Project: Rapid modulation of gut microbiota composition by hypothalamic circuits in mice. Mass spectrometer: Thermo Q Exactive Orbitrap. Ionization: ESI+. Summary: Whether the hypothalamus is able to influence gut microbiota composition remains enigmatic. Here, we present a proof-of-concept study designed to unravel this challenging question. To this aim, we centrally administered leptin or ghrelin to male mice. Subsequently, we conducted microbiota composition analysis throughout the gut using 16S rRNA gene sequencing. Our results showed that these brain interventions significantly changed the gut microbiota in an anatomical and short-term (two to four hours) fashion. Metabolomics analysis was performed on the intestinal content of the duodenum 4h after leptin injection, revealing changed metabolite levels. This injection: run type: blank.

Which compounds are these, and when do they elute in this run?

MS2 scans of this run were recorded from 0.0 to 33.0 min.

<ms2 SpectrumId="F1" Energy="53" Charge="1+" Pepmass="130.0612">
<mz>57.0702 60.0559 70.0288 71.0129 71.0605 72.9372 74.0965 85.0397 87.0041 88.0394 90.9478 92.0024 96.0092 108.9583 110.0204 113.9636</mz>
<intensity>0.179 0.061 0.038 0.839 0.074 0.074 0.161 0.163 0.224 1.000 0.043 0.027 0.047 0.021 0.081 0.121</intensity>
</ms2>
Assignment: C4H8N3O2+; most likely C4H7N3O2 as [M+H]+. No structure assigned. tR 2.9 min.
Peak assignments: 88.0394 C3H6NO2+ (CH2N2 lost); 85.0397 C3H5N2O+ (CH3NO lost); 71.0605 C3H7N2+ (CHNO2 lost); 71.0129 C3H3O2+ (CH5N3 lost)

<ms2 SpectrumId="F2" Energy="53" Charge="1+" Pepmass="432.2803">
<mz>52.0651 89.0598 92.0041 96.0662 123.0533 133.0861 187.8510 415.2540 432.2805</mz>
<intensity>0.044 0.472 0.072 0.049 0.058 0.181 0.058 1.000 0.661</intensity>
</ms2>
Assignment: [M+NH4]+ of C18H38O10: Nonaethylene glycol, OCCOCCOCCOCCOCCOCCOCCOCCOCCO, or an isomer much like it. Class: Organooxygen compounds. tR 3.9 min.
Peak assignments: 432.2805 C18H42NO10+ precursor; 415.2540 C18H39O10+ (NH3 lost); 133.0861 C6H13O3+; 89.0598 C4H9O2+
Chance of each structure for C18H38O10 [M+NH4]+: Nonaethylene glycol, OCCOCCOCCOCCOCCOCCOCCOCCOCCO 0.37; not listed 0.63

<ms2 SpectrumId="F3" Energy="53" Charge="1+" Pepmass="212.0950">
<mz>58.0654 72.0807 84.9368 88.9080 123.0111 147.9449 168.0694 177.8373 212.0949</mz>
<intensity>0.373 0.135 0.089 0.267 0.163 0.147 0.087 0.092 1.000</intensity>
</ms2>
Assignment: Composition C7H18NO4S+; not identified further. Class: Organic sulfonic acids and derivatives. tR 5.2 min.
Peak assignments: 212.0949 C7H18NO4S+ precursor; 168.0694 C5H14NO3S+ (C2H4O lost); 123.0111 C3H7O3S+ (C4H11NO lost); 72.0807 C4H10N+; 58.0654 C3H8N+
Chance of each structure for C7H17NO4S [M+H]+: C[N+](C)(CCO)CCCS(=O)(=O)[O-] 0.59; not listed 0.41

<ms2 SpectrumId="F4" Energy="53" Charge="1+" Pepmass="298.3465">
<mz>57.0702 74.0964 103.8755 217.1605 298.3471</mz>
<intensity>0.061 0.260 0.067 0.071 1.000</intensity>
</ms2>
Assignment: Composition C20H44N+; not identified further. Class: Organonitrogen compounds. tR 3.2 min.
Peak assignments: 298.3471 C20H44N+ precursor; 74.0964 C4H12N+; 57.0702 C4H9+

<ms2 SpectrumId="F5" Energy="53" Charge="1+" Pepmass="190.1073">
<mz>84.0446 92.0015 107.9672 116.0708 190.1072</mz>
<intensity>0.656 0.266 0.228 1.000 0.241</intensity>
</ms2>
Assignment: Composition C8H16NO4+; not identified further. tR 5.1 min.
Peak assignments: 190.1072 C8H16NO4+ precursor; 116.0708 C5H10NO2+ (C3H6O2 lost); 84.0446 C4H6NO+

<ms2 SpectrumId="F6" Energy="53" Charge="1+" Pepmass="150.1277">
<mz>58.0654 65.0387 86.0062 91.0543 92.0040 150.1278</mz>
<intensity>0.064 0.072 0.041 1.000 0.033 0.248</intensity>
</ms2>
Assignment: Composition C10H16N+; not identified further. tR 4.4 min.
Peak assignments: 150.1278 C10H16N+ precursor; 91.0543 C7H7+ (C3H9N lost); 65.0387 C5H5+ (C5H11N lost); 58.0654 C3H8N+ (C7H8 lost)

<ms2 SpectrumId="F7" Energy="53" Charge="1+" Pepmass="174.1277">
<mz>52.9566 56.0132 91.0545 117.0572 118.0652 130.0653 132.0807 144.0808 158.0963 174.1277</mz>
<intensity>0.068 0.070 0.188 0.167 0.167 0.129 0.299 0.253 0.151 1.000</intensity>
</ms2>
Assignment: Formula C12H15N, ion [M+H]+. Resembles 2,2,4-Trimethyl-1,2-dihydroquinoline (CC1=CC(C)(C)Nc2ccccc21) but not peak for peak; possibly an isomer. tR 2.0 min.
Peak assignments: 174.1277 C12H16N+ precursor; 158.0963 C11H12N+ (CH4 lost); 144.0808 C10H10N+ (C2H6 lost); 132.0807 C9H10N+ (C3H6 lost); 130.0653 C9H8N+ (C3H8 lost); 118.0652 C8H8N+ (C4H8 lost); 117.0572 C8H7N+•; 91.0545 C7H7+ (C5H9N lost)
